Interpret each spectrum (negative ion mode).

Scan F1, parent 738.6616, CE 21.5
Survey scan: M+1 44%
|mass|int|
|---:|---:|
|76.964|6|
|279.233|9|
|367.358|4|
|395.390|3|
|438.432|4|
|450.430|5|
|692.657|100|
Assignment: Composition C45H88NO6-; not identified further. Likely class: Sphingolipids. It comes off at 1481 s.
Assigned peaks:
- 279.233 C18H31O2-
- 692.657 C44H86NO4- (CH2O2 lost)

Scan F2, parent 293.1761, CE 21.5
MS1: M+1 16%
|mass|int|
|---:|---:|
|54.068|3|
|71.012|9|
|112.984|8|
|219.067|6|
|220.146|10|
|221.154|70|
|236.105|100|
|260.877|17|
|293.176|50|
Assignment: Ion C17H25O4-, likely [M-H]- of C17H26O4; structure open. It comes off at 1490 s.
Ranked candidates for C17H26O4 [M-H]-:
- CC(C)(C)C1=CC(O)(CCC(=O)O)C=C(C(C)(C)C)C1=O 0.37
- CCOC(=O)C1=CC(O)(C(C)(C)C)C(=O)C(C(C)(C)C)=C1 0.04
- (3,5-ditert-butyl-4-hydroxyphenyl) 3-hydroxypropanoate, CC(C)(C)c1cc(OC(=O)CCO)cc(C(C)(C)C)c1O 0.04
- something else 0.55
Assigned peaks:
- 221.154 C14H21O2- (C3H4O2 lost)
- 236.105 C13H16O4-•
- 293.176 C17H25O4- precursor

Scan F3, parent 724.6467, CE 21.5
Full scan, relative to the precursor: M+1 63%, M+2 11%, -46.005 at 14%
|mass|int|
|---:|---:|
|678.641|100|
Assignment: Composition C44H86NO6-; not identified further. Likely class: Sphingolipids. It comes off at 1498 s.
Assigned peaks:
- 678.641 C43H84NO4- (CH2O2 lost)

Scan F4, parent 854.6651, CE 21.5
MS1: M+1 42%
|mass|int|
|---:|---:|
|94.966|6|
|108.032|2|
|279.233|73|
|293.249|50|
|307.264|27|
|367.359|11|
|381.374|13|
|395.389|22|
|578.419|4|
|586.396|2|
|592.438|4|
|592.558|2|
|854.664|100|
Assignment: [M-H]- of PE 44:2, C49H94NO8P. It comes off at 1500 s.
Assigned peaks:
- 279.233 C18H31O2-
- 293.249 C19H33O2-
- 307.264 C20H35O2-
- 381.374 C25H49O2-
- 395.389 C26H51O2-
- 578.419 C30H61NO7P-
- 854.664 C49H93NO8P- precursor

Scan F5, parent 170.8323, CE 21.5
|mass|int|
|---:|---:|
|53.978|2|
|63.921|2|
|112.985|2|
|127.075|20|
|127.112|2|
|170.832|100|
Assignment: Unknown. It comes off at 1500 s.

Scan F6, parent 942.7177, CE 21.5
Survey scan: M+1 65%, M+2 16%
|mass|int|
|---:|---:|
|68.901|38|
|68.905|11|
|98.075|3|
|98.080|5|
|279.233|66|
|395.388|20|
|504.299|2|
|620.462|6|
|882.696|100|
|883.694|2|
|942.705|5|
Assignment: Lipid: PC 18:2_26:0 (C52H100NO8P, [M+HCOO]-). It comes off at 1503 s.
Assigned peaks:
- 279.233 C18H31O2-
- 395.388 C26H51O2-
- 882.696 C51H97NO8P- (C2H4O2 lost)

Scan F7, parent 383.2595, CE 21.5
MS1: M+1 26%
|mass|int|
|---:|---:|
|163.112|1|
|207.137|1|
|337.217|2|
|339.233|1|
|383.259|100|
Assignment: Ion C25H35O3-, likely [M-H]- of C25H36O3; structure open. Likely class: Benzene and substituted derivatives. It comes off at 1512 s.
Assigned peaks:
- 163.112 C11H15O-
- 337.217 C23H29O2- (C2H6O lost)
- 339.233 C23H31O2- (C2H4O lost)
- 383.259 C25H35O3- precursor

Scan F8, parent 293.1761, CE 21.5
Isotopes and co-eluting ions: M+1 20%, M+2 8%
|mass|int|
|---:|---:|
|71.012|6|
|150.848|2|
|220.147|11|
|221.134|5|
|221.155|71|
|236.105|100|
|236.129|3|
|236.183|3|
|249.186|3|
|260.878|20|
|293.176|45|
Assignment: Ion C17H25O4-, likely [M-H]- of C17H26O4; structure open. It comes off at 1514 s.
Ranked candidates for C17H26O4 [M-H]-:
- CC(C)(C)C1=CC(O)(CCC(=O)O)C=C(C(C)(C)C)C1=O 0.37
- CCOC(=O)C1=CC(O)(C(C)(C)C)C(=O)C(C(C)(C)C)=C1 0.04
- (3,5-ditert-butyl-4-hydroxyphenyl) 3-hydroxypropanoate, CC(C)(C)c1cc(OC(=O)CCO)cc(C(C)(C)C)c1O 0.04
- something else 0.55
Assigned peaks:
- 220.147 C14H20O2-•
- 221.134 C17H17- (H8O4 lost)
- 221.155 C14H21O2- (C3H4O2 lost)
- 236.105 C13H16O4-•
- 293.176 C17H25O4- precursor

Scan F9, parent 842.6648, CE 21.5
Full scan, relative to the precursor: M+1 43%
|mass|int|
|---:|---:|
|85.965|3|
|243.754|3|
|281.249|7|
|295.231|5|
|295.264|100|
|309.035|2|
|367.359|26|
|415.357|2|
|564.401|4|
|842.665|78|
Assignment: Ion C48H93NO8P-, likely [M-H]- of C48H94NO8P; structure open. Likely class: Glycerophospholipids. It comes off at 1515 s.
Assigned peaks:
- 281.249 C18H33O2-
- 295.264 C19H35O2-
- 367.359 C24H47O2-
- 842.665 C48H93NO8P- precursor

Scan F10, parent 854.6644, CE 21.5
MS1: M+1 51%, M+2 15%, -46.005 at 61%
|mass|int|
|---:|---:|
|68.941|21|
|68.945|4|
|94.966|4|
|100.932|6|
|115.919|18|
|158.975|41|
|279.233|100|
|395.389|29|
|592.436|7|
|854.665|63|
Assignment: [M-H]- of PE 18:2_26:0, C49H94NO8P (rule-based lipid annotation). It comes off at 1522 s.
Assigned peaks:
- 279.233 C18H31O2-
- 395.389 C26H51O2-
- 592.436 C31H63NO7P-
- 854.665 C49H93NO8P- precursor

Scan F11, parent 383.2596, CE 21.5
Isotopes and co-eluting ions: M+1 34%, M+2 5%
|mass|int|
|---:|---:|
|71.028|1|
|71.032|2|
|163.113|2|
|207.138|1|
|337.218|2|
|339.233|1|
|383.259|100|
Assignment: Ion C25H35O3-, likely [M-H]- of C25H36O3; structure open. Likely class: Benzene and substituted derivatives. It comes off at 1524 s.
Assigned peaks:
- 163.113 C11H15O-
- 207.138 C13H19O2-
- 337.218 C23H29O2- (C2H6O lost)
- 339.233 C23H31O2- (C2H4O lost)
- 383.259 C25H35O3- precursor

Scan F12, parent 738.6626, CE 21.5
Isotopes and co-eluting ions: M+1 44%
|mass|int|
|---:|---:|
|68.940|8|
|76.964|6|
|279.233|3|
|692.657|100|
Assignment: Composition C45H88NO6-; not identified further. Likely class: Sphingolipids. It comes off at 1534 s.
Assigned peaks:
- 692.657 C44H86NO4- (CH2O2 lost)

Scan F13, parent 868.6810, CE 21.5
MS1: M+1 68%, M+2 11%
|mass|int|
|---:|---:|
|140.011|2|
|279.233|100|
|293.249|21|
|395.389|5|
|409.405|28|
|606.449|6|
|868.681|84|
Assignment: PE 19:2_26:0, C50H96NO8P, [M-H]-; phosphatidylethanolamine by its class-specific fragments. It comes off at 1534 s.
Assigned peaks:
- 279.233 C18H31O2-
- 293.249 C19H33O2-
- 395.389 C26H51O2-
- 409.405 C27H53O2-
- 868.681 C50H95NO8P- precursor

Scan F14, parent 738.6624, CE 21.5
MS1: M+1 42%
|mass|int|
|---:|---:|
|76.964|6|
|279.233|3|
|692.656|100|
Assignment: Composition C45H88NO6-; not identified further. Likely class: Sphingolipids. It comes off at 1548 s.
Assigned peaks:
- 692.656 C44H86NO4- (CH2O2 lost)

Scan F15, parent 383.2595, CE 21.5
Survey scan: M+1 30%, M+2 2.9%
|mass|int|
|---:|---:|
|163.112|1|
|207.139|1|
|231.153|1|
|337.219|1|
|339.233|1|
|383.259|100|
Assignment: Ion C25H35O3-, likely [M-H]- of C25H36O3; structure open. Likely class: Benzene and substituted derivatives. It comes off at 1558 s.
Assigned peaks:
- 163.112 C11H15O-
- 207.139 C13H19O2-
- 339.233 C23H31O2- (C2H4O lost)
- 383.259 C25H35O3- precursor

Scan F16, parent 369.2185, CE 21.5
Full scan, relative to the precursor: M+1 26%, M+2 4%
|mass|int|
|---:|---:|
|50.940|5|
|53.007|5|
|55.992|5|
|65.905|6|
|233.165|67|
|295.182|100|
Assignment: Best ion formula, uncertain: C22H29N2O3-. It comes off at 1559 s.
Assigned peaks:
- 233.165 C14H21N2O-
- 295.182 C19H23N2O- (C3H6O2 lost)

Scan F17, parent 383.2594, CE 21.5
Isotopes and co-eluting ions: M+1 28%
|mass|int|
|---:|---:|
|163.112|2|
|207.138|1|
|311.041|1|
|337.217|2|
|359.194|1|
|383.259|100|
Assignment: Composition C25H35O3-; not identified further. It comes off at 1569 s.
Assigned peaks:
- 163.112 C11H15O-
- 207.138 C13H19O2-
- 337.217 C23H29O2- (C2H6O lost)
- 383.259 C25H35O3- precursor

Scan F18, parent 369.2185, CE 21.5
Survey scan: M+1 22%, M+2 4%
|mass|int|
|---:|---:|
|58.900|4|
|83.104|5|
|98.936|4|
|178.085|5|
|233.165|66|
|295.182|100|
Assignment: Best ion formula, uncertain: C22H29N2O3-. It comes off at 1593 s.
Assigned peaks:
- 233.165 C14H21N2O-
- 295.182 C19H23N2O- (C3H6O2 lost)

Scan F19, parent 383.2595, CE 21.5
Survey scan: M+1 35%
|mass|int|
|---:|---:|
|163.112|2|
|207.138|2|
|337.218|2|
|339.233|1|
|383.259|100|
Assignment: Ion C25H35O3-, likely [M-H]- of C25H36O3; structure open. Likely class: Benzene and substituted derivatives. It comes off at 1603 s.
Assigned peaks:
- 163.112 C11H15O-
- 207.138 C13H19O2-
- 337.218 C23H29O2- (C2H6O lost)
- 339.233 C23H31O2- (C2H4O lost)
- 383.259 C25H35O3- precursor

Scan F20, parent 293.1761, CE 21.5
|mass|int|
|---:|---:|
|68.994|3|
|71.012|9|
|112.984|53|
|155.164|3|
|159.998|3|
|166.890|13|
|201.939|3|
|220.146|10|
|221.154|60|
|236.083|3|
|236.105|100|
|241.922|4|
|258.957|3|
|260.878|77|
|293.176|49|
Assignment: Ion C17H25O4-, likely [M-H]- of C17H26O4; structure open. It comes off at 1613 s.
Assigned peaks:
- 221.154 C14H21O2- (C3H4O2 lost)
- 236.105 C13H16O4-•
- 293.176 C17H25O4- precursor

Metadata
Species: Solanum lycopersicum
Instrument: Thermo Q Exactive Plus Orbitrap
Study design: Lipidome of tomato roots under hypoxia (48 h waterlogging) compared with control plants, analysed by reversed-phase LC-MS/MS. Nine biological replicates per condition, each injected as technical replicates in two polarity runs.
Material: roots
Strain: Moneymaker
Extract: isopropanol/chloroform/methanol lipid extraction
Treatment: control (no waterlogging)
Method: C30 reversed phase, negative mode
Data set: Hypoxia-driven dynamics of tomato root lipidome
